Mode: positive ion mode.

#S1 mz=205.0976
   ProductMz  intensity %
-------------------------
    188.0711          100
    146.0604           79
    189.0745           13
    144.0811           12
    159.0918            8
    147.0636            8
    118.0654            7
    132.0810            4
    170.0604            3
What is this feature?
Assigned ions: 188.0711 C11H10NO2+, 159.0918 C10H11N2+, 146.0604 C9H8NO+, 144.0811 C10H10N+, 132.0810 C9H10N+, 118.0654 C8H8N+. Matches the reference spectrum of Tryptophan. Formula C11H12N2O2, ion [M+H]+, structure NC(Cc1c[nH]c2ccccc12)C(=O)O. Alternative with the same formula: O=C(O)CNCc1c[nH]c2ccccc12. Eluted at 1.2 min.

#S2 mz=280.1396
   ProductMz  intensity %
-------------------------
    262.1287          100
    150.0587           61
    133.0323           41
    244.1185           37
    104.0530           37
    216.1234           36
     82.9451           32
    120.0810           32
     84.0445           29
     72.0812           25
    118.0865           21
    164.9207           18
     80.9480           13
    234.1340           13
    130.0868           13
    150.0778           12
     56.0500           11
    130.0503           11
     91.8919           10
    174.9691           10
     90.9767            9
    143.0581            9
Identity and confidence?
Assigned ions: 262.1287 C11H20NO6+, 244.1185 C11H18NO5+, 216.1234 C10H18NO4+, 120.0810 C8H10N+, 84.0445 C4H6NO+, 72.0812 C4H10N+. Ion formula C11H22NO7+; adduct and structure open. (p = 0.92). Eluted at 0.5 min.
Possible structures for C11H21NO7 [M+H]+ (probability): 0.20 CC(C)C(NCC(=O)C(O)C(O)C(O)CO)C(=O)O | 0.16 N-(1-Deoxy-1-fructosyl)valine, CC(C)C(NCC1(O)OC(CO)C(O)C1O)C(=O)O | 0.11 N-(1-deoxy-fructopyranos-1-yl)-valine betaine, CC(C)C(NCC1(O)OCC(O)C(O)C1O)C(=O)O | 0.06 Fructosyl valine, CC(C)C(NC1(CO)OC(CO)C(O)C1O)C(=O)O | 0.47 not listed

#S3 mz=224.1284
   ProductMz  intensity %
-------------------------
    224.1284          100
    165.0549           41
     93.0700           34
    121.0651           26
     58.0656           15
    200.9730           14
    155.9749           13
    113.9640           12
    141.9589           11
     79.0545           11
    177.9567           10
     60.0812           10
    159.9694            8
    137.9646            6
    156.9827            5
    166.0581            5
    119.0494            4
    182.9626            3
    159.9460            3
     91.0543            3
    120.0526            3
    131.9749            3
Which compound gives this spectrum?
Peaks explained: 165.0549 C9H9O3+, 121.0651 C8H9O+, 93.0700 C7H9+, 79.0545 C6H7+, 60.0812 C3H10N+, 58.0656 C3H8N+. Ion formula C12H18NO3+; adduct and structure open. (p = 1.00). Eluted at 1.2 min.

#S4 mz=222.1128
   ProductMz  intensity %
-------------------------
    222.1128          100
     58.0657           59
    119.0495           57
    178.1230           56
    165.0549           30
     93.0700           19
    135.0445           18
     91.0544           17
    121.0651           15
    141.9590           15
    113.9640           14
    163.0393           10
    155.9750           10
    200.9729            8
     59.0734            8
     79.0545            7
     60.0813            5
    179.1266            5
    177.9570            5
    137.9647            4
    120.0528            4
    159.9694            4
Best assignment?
Ion formula C12H16NO3+; adduct and structure open. (p = 1.00). Eluted at 2.0 min.

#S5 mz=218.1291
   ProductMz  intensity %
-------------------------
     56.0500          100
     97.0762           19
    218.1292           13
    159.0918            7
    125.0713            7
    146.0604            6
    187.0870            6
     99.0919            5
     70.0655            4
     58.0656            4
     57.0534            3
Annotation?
Neutral formula C12H15N3O ([M+H]+); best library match Noramidopyrine, SMILES CNc1c(C)n(C)n(-c2ccccc2)c1=O. Belongs to Azoles. Eluted at 1.2 min.

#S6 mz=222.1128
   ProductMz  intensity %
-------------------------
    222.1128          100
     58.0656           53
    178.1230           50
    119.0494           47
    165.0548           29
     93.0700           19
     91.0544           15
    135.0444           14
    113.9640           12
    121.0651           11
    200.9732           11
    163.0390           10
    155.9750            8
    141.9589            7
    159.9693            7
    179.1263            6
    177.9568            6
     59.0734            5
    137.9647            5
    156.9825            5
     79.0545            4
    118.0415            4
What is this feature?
Ion formula C12H16NO3+; adduct and structure open. (p = 1.00). Eluted at 1.2 min.

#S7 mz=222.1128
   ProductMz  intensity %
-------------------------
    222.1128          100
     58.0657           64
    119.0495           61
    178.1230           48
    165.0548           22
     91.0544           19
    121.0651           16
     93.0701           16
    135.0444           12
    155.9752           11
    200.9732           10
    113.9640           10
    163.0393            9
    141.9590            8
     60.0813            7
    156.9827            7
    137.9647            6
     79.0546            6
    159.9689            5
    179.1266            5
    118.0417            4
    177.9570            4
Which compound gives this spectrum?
Ion formula C12H16NO3+; adduct and structure open. (p = 1.00). Eluted at 1.8 min.

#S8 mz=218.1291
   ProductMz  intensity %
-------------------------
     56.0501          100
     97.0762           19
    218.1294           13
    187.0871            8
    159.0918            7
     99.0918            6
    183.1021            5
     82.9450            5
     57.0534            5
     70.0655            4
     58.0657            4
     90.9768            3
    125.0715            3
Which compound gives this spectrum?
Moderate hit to Noramidopyrine, CNc1c(C)n(C)n(-c2ccccc2)c1=O; C12H15N3O as [M+H]+. The formula is firmer than the structure. (Organoheterocyclic compounds > Azoles). Eluted at 1.7 min.

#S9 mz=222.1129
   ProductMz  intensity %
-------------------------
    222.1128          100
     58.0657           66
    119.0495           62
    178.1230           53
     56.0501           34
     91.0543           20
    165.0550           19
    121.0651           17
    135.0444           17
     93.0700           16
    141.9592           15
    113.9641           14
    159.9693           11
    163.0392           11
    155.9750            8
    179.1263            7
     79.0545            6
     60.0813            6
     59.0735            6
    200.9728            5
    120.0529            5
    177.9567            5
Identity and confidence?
Ion formula C12H16NO3+; adduct and structure open. (p = 1.00). Eluted at 2.3 min.

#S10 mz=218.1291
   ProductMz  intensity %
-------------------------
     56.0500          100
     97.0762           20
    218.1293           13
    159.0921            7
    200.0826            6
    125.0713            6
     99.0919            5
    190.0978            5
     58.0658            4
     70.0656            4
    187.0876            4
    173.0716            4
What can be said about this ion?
Peaks explained: 159.0921 C10H11N2+, 97.0762 C5H9N2+, 70.0656 C4H8N+, 58.0658 C3H8N+, 56.0500 C3H6N+. Level 3: C12H15N3O | [M+H]+ | Noramidopyrine or isomer | CNc1c(C)n(C)n(-c2ccccc2)c1=O. Eluted at 1.3 min.

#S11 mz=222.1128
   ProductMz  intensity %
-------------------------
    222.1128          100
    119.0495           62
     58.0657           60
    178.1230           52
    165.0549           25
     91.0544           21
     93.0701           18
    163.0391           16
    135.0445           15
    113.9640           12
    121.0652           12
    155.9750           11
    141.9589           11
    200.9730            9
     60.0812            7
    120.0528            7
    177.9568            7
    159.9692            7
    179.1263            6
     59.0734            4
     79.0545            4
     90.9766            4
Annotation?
Fragments: 178.1230 C11H16NO+, 119.0495 C8H7O+, 58.0657 C3H8N+. Ion formula C12H16NO3+; adduct and structure open. (p = 1.00). Eluted at 2.1 min.

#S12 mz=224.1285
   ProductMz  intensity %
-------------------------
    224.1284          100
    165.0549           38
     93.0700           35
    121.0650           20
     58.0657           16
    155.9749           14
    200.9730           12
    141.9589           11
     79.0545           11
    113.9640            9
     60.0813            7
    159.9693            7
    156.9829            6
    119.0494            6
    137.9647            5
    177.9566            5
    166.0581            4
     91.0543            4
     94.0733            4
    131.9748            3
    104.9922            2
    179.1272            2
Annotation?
Ion formula C12H18NO3+; adduct and structure open. (p = 1.00). Eluted at 0.8 min.

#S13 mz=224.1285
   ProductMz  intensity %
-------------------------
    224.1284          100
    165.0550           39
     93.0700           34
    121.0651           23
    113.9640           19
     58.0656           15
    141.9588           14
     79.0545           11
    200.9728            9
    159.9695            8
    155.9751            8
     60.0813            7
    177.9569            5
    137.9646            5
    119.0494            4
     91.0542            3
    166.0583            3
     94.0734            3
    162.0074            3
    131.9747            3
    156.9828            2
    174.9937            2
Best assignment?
Main product ions: 165.0550 C9H9O3+, 121.0651 C8H9O+, 93.0700 C7H9+. Ion formula C12H18NO3+; adduct and structure open. (p = 1.00). Eluted at 2.3 min.

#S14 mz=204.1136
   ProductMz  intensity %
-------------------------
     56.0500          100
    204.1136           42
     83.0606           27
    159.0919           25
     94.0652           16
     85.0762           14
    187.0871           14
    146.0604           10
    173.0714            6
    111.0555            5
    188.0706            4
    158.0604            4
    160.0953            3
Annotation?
Putatively 4-Aminoantipyrine (C11H13N3O, [M+H]+): Cc1c(N)c(=O)n(-c2ccccc2)n1C. Eluted at 1.0 min.

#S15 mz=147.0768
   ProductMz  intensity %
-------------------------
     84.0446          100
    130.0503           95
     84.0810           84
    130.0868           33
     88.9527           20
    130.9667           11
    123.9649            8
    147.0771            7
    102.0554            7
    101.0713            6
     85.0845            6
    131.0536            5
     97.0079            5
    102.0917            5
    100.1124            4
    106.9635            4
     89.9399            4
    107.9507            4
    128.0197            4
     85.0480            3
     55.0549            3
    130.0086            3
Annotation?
[M+H]+ of C5H10N2O3: Glutamine, NC(=O)CCC(N)C(=O)O. Likely class: Carboxylic acids and derivatives. (p = 0.95). Eluted at 0.7 min.
Possible structures for C5H10N2O3 [M+H]+ (probability): 0.95 Glutamine, NC(=O)CCC(N)C(=O)O | 0.05 not listed

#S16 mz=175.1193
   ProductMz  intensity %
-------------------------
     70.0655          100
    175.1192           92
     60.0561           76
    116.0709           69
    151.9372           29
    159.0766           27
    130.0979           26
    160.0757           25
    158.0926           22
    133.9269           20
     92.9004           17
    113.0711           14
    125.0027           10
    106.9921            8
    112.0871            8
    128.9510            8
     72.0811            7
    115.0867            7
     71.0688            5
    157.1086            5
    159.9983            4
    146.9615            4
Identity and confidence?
Formula C6H14N4O2, ion [M+H]+. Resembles Arginine (C(CCC(N)C(=O)O)NC(=N)N) but not peak for peak; possibly an isomer. Belongs to Organic acids and derivatives > Carboxylic acids and derivatives. Eluted at 0.4 min.

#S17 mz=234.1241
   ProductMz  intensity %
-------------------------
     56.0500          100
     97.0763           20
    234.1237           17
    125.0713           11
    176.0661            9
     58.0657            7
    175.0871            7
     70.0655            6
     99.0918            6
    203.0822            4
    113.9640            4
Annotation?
C12H16N3O2+; most likely C12H15N3O2 as [M+H]+. No structure assigned. (p = 0.99). Eluted at 0.5 min.
Possible structures for C12H15N3O2 [M+H]+ (probability): 0.09 CNc1c(C)n(C)n(-c2ccccc2O)c1=O (in silico) | 0.06 CNc1c(C)n(C)n(-c2ccc(O)cc2)c1=O (in silico) | 0.03 4-(hydroxymethylamino)-1,5-dimethyl-2-phenylpyrazol-3-one, Cc1c(NCO)c(=O)n(-c2ccccc2)n1C | 0.82 not listed

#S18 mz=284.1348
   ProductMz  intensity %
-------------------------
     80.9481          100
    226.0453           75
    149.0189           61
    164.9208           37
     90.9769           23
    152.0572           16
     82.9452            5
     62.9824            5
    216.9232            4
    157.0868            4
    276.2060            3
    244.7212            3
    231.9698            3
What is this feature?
Not annotated. Eluted at 0.4 min.

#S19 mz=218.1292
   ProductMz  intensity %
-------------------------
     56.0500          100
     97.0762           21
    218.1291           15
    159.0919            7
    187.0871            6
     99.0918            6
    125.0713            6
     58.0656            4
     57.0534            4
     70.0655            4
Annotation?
Fragments: 159.0919 C10H11N2+, 97.0762 C5H9N2+, 56.0500 C3H6N+. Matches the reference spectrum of Noramidopyrine. Formula C12H15N3O, ion [M+H]+, structure CNc1c(C)n(C)n(-c2ccccc2)c1=O. Class: Organoheterocyclic compounds / Azoles. Eluted at 1.0 min.

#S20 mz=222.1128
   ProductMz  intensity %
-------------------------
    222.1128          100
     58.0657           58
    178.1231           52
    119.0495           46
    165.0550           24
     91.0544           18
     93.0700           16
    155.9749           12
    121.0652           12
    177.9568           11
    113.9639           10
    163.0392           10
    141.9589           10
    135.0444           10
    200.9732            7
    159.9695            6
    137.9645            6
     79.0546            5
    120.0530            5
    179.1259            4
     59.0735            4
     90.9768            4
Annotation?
Main product ions: 178.1231 C11H16NO+, 165.0550 C9H9O3+, 119.0495 C8H7O+, 93.0700 C7H9+, 91.0544 C7H7+, 58.0657 C3H8N+. Ion formula C12H16NO3+; adduct and structure open. (p = 1.00). Eluted at 1.6 min.

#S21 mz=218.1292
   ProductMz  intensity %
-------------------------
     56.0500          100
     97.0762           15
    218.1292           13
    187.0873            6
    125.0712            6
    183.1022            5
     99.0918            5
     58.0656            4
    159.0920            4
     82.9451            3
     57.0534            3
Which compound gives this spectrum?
Peaks explained: 159.0920 C10H11N2+, 97.0762 C5H9N2+, 58.0656 C3H8N+, 56.0500 C3H6N+. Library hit: Noramidopyrine; C12H15N3O; [M+H]+; CNc1c(C)n(C)n(-c2ccccc2)c1=O. Eluted at 1.8 min.

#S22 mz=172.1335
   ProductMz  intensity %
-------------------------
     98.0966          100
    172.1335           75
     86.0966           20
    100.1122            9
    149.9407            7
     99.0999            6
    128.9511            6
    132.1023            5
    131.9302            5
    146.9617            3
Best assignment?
Ion formula C9H18NO2+; adduct and structure open. (p = 0.96). Eluted at 0.4 min.

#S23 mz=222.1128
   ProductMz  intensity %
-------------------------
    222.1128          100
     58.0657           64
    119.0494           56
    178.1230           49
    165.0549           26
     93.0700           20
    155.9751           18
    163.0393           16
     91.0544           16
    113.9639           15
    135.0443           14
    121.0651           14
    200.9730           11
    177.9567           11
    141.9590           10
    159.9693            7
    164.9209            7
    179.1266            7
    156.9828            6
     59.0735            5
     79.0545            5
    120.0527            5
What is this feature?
Ion formula C12H16NO3+; adduct and structure open. (p = 1.00). Eluted at 0.8 min.

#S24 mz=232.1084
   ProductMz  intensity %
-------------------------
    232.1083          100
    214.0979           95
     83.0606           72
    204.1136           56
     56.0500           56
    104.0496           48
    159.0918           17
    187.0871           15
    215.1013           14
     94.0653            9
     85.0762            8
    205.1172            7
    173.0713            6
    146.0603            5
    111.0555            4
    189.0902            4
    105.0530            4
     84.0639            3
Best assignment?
[M+H]+, C12H13N3O2, Cc1c(NC=O)c(=O)n(-c2ccccc2)n1C, 4-Formylaminoantipyrine [level 2]. Eluted at 2.2 min.

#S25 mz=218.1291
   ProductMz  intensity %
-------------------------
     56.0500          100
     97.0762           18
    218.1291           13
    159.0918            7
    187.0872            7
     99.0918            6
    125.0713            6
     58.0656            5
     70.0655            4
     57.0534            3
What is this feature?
Assigned ions: 159.0918 C10H11N2+, 97.0762 C5H9N2+, 70.0655 C4H8N+, 58.0656 C3H8N+, 56.0500 C3H6N+. Level 2: Noramidopyrine | C12H15N3O | [M+H]+ | CNc1c(C)n(C)n(-c2ccccc2)c1=O. (Organoheterocyclic compounds > Azoles). Eluted at 2.2 min.

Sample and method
Sample origin: Homo sapiens
MS platform: Q Exactive
Material: serum
Project: U19 T1000 Serum Untargeted Metabolomics
MassIVE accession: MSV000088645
